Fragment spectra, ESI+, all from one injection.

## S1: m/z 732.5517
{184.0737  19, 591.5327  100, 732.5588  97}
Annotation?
The ion is C40H79NO8P+. Likely class: Glycerophospholipids. Eluted at 425 s.
Fragment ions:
- 184.0737 = C5H15NO4P+
- 591.5327 = C38H71O4+
- 732.5588 = C40H79NO8P+ precursor

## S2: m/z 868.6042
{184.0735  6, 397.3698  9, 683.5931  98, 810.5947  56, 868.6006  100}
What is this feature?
[M+H]+ of PS 42:4, C48H86NO10P (rule-based lipid annotation). Eluted at 426 s.

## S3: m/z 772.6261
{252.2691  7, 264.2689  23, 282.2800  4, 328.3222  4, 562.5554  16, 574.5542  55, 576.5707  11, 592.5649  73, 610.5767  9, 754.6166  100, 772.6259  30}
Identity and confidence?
Lipid HexCer 38:1;O3 (C44H85NO9, [M+H]+); chains and positions are not fixed. Eluted at 428 s.
Fragment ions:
- 252.2691 = C17H34N+
- 264.2689 = C18H34N+
- 282.2800 = C18H36NO+
- 328.3222 = C20H42NO2+
- 562.5554 = C37H72NO2+
- 574.5542 = C38H72NO2+
- 576.5707 = C38H74NO2+
- 592.5649 = C38H74NO3+
- 610.5767 = C38H76NO4+
- 754.6166 = C44H84NO8+ (H2O lost)
- 772.6259 = C44H86NO9+ precursor

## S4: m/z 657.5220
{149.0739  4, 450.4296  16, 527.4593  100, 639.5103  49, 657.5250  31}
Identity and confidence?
Likely formula C37H72N2O5S ([M+H]+, ion C37H73N2O5S+). Likely class: Fatty Acyls. Eluted at 429 s.
Fragment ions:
- 149.0739 = C5H13N2OS+
- 450.4296 = C29H56NO2+
- 639.5103 = C37H71N2O4S+ (H2O lost)
- 657.5250 = C37H73N2O5S+ precursor
Possible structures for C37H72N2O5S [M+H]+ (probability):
- CCCCCCCCCCCCCCCCCCCCCCCCCC(=O)SCCNC(=O)CCNC(=O)C(O)C(C)(C)CO (in silico), p=0.12
- other, p=0.88

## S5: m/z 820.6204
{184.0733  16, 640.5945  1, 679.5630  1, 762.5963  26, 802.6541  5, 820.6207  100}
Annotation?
ether phosphatidylcholine; PC O-40:6; C48H86NO7P; [M+H]+. Eluted at 438 s.
Fragment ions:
- 184.0733 = C5H15NO4P+
- 762.5963 = C46H83O6P+•
- 820.6207 = C48H87NO7P+ precursor

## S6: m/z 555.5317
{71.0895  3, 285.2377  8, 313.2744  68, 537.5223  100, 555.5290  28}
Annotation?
The ion is C35H71O4+. Likely class: Glycerolipids. Eluted at 444 s.
Fragment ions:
- 313.2744 = C19H37O3+
- 537.5223 = C35H69O3+ (H2O lost)
- 555.5290 = C35H71O4+ precursor

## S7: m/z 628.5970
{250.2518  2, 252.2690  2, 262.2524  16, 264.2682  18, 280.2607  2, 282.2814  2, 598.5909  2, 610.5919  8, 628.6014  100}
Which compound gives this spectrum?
The ion is C42H78NO2+. Eluted at 450 s.
Fragment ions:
- 250.2518 = C17H32N+
- 252.2690 = C17H34N+
- 262.2524 = C18H32N+
- 264.2682 = C18H34N+
- 598.5909 = C41H76NO+ (CH2O lost)
- 610.5919 = C42H76NO+ (H2O lost)
- 628.6014 = C42H78NO2+ precursor

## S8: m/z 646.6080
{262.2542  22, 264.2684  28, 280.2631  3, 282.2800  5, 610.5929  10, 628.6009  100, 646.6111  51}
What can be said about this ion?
The ion is C42H80NO3+. Likely class: Sphingolipids. Eluted at 450 s.
Fragment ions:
- 262.2542 = C18H32N+
- 264.2684 = C18H34N+
- 282.2800 = C18H36NO+
- 610.5929 = C42H76NO+ (2 H2O lost)
- 628.6009 = C42H78NO2+ (H2O lost)
- 646.6111 = C42H80NO3+ precursor

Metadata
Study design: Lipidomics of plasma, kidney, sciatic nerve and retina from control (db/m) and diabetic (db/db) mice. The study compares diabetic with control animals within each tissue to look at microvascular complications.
Run type: pooled QC
Study: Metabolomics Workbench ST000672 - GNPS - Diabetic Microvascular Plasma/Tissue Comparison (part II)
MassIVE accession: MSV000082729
